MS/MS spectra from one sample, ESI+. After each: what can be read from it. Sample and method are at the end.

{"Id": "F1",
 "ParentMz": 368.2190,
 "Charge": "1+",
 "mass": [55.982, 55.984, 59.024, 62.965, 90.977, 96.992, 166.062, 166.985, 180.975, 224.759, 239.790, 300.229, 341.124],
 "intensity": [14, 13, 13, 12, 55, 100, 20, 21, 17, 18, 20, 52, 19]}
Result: No annotation. Retention time: 614 s. Collision energy 60.

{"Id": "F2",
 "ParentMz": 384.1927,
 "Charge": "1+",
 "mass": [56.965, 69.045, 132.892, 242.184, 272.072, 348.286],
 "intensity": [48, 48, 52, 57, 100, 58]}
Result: Unknown. Retention time: 615 s. Collision energy 60.

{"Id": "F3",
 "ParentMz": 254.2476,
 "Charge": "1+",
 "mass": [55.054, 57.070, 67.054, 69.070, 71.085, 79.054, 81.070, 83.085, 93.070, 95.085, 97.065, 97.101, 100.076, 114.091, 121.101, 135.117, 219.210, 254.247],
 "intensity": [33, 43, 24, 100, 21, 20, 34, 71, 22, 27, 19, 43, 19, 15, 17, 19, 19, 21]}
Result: Ion formula C16H32NO+; adduct and structure open. Retention time: 619 s. Collision energy 60.
Peak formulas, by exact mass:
55.054 C4H7+
57.070 C4H9+
67.054 C5H7+
69.070 C5H9+
71.085 C5H11+
79.054 C6H7+
81.070 C6H9+
83.085 C6H11+
93.070 C7H9+
95.085 C7H11+
97.065 C6H9O+
97.101 C7H13+
100.076 C5H10NO+
114.091 C6H12NO+
121.101 C9H13+
135.117 C10H15+
219.210 C16H27+ loss of H2O + NH3
254.247 precursor

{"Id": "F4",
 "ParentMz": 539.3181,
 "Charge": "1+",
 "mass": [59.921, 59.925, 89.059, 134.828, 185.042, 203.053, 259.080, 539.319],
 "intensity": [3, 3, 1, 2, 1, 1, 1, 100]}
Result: No confident match or formula. Retention time: 619 s. Collision energy 60.

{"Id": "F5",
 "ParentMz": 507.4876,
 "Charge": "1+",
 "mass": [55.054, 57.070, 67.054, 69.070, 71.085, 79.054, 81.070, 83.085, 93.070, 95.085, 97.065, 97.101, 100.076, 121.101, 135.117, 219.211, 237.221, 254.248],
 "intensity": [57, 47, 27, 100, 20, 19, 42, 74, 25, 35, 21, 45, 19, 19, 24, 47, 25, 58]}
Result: Ion formula C32H63N2O2+; adduct and structure open. Retention time: 620 s. Collision energy 60.
Peak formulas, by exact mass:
55.054 C4H7+
57.070 C4H9+
67.054 C5H7+
69.070 C5H9+
71.085 C5H11+
79.054 C6H7+
81.070 C6H9+
83.085 C6H11+
93.070 C7H9+
95.085 C7H11+
97.065 C6H9O+
97.101 C7H13+
100.076 C5H10NO+
121.101 C9H13+
135.117 C10H15+
219.211 C16H27+
237.221 C16H29O+
254.248 C16H32NO+

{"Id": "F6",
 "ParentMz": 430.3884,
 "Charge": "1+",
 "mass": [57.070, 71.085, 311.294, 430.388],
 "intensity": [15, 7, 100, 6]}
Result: Ion formula C25H52NO4+; adduct and structure open. Class: Fatty Acyls. Retention time: 623 s. Collision energy 60.
Peak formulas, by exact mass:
57.070 C4H9+
71.085 C5H11+
311.294 C20H39O2+
430.388 precursor

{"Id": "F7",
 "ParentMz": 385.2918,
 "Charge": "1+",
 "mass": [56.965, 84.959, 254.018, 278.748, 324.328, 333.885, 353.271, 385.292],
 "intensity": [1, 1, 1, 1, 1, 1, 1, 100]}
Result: Unknown. Retention time: 626 s. Collision energy 60.

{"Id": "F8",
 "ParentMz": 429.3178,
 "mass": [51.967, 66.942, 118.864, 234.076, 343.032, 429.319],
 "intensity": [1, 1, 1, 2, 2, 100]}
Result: Not annotated. Retention time: 627 s. Collision energy 60.

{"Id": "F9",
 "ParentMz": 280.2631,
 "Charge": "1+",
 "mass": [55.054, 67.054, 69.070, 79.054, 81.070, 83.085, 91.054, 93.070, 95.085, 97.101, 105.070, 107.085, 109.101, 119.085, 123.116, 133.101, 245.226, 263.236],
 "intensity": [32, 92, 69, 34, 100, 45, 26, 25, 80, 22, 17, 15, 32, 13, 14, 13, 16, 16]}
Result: Ion formula C18H34NO+; adduct and structure open. Class: Fatty Acyls. Retention time: 627 s. Collision energy 60.
Peak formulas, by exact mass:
55.054 C4H7+
67.054 C5H7+
69.070 C5H9+
79.054 C6H7+
81.070 C6H9+
83.085 C6H11+
91.054 C7H7+
93.070 C7H9+
95.085 C7H11+
97.101 C7H13+
105.070 C8H9+
107.085 C8H11+
109.101 C8H13+
119.085 C9H11+
123.116 C9H15+
133.101 C10H13+
245.226 C18H29+ loss of H2O + NH3
263.236 C18H31O+ loss of NH3

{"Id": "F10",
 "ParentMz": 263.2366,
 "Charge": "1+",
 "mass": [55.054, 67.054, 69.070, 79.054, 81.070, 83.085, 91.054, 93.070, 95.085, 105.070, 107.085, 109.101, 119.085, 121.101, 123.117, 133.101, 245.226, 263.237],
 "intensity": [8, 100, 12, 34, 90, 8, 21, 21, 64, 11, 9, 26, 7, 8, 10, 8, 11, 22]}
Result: Ion formula C18H31O+; adduct and structure open. Class: Fatty Acyls. Retention time: 628 s. Collision energy 60.
Peak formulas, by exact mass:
55.054 C4H7+
67.054 C5H7+
69.070 C5H9+
79.054 C6H7+
81.070 C6H9+
83.085 C6H11+
91.054 C7H7+
93.070 C7H9+
95.085 C7H11+
105.070 C8H9+
107.085 C8H11+
109.101 C8H13+
119.085 C9H11+
121.101 C9H13+
123.117 C9H15+
133.101 C10H13+
245.226 C18H29+ loss of H2O
263.237 precursor

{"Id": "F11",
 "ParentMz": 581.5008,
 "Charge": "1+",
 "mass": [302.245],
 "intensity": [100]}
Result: Ion formula C36H66N2NaO2+; adduct and structure open. Retention time: 629 s. Collision energy 60.
Peak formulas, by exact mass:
302.245 C18H33NNaO+

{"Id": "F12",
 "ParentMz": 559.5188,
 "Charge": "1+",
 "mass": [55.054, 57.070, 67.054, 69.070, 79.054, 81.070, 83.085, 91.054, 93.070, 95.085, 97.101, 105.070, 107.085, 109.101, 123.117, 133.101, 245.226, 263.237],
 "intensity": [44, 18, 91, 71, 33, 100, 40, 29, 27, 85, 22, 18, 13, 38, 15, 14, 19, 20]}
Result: Ion formula C36H67N2O2+; adduct and structure open. Retention time: 629 s. Collision energy 60.
Peak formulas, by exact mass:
55.054 C4H7+
57.070 C4H9+
67.054 C5H7+
69.070 C5H9+
79.054 C6H7+
81.070 C6H9+
83.085 C6H11+
91.054 C7H7+
93.070 C7H9+
95.085 C7H11+
97.101 C7H13+
105.070 C8H9+
107.085 C8H11+
109.101 C8H13+
123.117 C9H15+
133.101 C10H13+
245.226 C18H29+
263.237 C18H31O+

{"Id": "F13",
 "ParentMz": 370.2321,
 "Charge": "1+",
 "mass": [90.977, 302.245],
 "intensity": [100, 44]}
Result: Not annotated. Retention time: 629 s. Collision energy 60.

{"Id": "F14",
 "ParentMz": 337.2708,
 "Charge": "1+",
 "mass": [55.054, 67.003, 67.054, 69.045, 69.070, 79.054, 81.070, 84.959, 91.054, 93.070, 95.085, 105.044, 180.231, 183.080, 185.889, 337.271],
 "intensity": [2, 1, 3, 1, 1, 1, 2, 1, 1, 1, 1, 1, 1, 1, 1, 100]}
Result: Likely formula C19H38O3 ([M+Na]+, ion C19H38NaO3+). Class: Fatty Acyls. Another ion of the same compound would help confirm this. Retention time: 631 s. Collision energy 60.
Peak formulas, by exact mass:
55.054 C4H7+
67.054 C5H7+
69.070 C5H9+
79.054 C6H7+
81.070 C6H9+
91.054 C7H7+
93.070 C7H9+
95.085 C7H11+
337.271 precursor

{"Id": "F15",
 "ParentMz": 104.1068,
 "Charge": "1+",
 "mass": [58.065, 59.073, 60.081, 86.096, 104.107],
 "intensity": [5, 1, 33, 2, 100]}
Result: Ion formula C5H14NO+; adduct and structure open. Class: Organonitrogen compounds. Retention time: 632 s. Collision energy 60.
Peak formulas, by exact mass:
58.065 C3H8N+ loss of C2H6O
60.081 C3H10N+ loss of C2H4O
86.096 C5H12N+ loss of H2O
104.107 precursor

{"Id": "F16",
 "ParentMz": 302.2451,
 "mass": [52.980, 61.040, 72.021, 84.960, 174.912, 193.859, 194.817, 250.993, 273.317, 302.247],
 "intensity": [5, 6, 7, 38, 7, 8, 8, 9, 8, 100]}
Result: No annotation. Retention time: 637 s. Collision energy 60.

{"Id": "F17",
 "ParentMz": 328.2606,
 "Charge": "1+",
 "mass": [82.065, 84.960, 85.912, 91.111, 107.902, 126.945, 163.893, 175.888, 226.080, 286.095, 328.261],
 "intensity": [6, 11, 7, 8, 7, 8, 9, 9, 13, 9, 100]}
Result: Unassigned. Retention time: 638 s. Collision energy 60.

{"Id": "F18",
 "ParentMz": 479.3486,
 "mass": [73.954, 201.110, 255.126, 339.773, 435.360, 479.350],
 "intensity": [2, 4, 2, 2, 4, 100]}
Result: Unknown. Retention time: 638 s. Collision energy 60.

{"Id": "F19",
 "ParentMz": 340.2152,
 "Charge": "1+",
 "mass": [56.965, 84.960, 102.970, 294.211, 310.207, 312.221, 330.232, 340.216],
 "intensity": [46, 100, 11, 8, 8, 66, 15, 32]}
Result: Unknown. Retention time: 639 s. Collision energy 60.

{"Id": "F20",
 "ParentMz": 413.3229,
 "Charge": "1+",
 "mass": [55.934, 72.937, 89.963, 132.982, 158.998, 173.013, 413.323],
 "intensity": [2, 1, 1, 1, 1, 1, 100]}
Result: Unknown. Retention time: 642 s. Collision energy 60.

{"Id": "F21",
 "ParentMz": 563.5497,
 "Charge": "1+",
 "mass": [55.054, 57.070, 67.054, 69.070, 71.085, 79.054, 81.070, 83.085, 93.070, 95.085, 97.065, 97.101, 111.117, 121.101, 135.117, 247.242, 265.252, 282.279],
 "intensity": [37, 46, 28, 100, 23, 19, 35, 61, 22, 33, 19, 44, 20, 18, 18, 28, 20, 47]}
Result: Ion formula C36H71N2O2+; adduct and structure open. Retention time: 644 s. Collision energy 60.
Peak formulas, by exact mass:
55.054 C4H7+
57.070 C4H9+
67.054 C5H7+
69.070 C5H9+
71.085 C5H11+
79.054 C6H7+
81.070 C6H9+
83.085 C6H11+
93.070 C7H9+
95.085 C7H11+
97.065 C6H9O+
97.101 C7H13+
111.117 C8H15+
121.101 C9H13+
135.117 C10H15+
247.242 C18H31+
265.252 C18H33O+
282.279 C18H36NO+

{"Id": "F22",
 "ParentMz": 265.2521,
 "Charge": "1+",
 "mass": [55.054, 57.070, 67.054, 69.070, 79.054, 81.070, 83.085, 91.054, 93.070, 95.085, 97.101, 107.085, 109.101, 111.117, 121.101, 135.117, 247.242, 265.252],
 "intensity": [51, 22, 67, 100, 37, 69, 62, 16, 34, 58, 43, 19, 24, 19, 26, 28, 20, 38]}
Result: Ion formula C18H33O+; adduct and structure open. Class: Fatty Acyls. Retention time: 644 s. Collision energy 60.
Peak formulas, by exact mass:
55.054 C4H7+
57.070 C4H9+
67.054 C5H7+
69.070 C5H9+
79.054 C6H7+
81.070 C6H9+
83.085 C6H11+
91.054 C7H7+
93.070 C7H9+
95.085 C7H11+
97.101 C7H13+
107.085 C8H11+
109.101 C8H13+
111.117 C8H15+
121.101 C9H13+
135.117 C10H15+
247.242 C18H31+ loss of H2O
265.252 precursor

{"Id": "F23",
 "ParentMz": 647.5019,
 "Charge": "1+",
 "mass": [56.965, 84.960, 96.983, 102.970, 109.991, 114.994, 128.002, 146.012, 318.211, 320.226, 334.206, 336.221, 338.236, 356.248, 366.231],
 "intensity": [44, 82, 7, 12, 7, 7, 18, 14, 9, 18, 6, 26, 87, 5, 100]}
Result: Unassigned. Retention time: 644 s. Collision energy 60.

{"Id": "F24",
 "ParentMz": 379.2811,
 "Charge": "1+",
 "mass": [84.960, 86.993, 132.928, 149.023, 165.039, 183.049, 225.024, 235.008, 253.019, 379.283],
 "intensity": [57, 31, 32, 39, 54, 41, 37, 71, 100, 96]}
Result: Not annotated. Retention time: 646 s. Collision energy 60.

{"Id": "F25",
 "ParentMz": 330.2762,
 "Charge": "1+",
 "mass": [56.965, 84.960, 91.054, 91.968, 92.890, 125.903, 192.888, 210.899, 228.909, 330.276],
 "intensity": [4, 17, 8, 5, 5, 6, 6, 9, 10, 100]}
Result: No confident match or formula. Retention time: 649 s. Collision energy 60.

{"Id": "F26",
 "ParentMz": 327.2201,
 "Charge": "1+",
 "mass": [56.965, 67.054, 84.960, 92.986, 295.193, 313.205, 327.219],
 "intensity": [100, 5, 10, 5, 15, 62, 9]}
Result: No confident match or formula. Retention time: 659 s. Collision energy 60.

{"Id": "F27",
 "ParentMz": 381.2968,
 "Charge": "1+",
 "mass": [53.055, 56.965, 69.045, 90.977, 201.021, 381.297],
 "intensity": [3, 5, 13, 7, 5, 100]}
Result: Unknown. Retention time: 664 s. Collision energy 60.

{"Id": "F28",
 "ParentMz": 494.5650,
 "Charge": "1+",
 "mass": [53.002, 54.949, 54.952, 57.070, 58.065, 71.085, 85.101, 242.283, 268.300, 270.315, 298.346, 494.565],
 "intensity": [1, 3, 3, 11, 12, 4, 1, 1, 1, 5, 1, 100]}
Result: Ion formula C34H72N+; adduct and structure open. Class: Organonitrogen compounds. Retention time: 666 s. Collision energy 60.
Peak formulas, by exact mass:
57.070 C4H9+
58.065 C3H8N+
71.085 C5H11+
85.101 C6H13+
242.283 C16H36N+
268.300 C18H38N+
270.315 C18H40N+
298.346 C20H44N+
494.565 precursor

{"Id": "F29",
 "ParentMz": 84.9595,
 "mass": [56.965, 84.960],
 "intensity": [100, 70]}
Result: Unassigned. Retention time: 670 s. Collision energy 60.

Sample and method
MS platform: Thermo Q Exactive Orbitrap
Run type: pooled QC
Method: positive mode
Sample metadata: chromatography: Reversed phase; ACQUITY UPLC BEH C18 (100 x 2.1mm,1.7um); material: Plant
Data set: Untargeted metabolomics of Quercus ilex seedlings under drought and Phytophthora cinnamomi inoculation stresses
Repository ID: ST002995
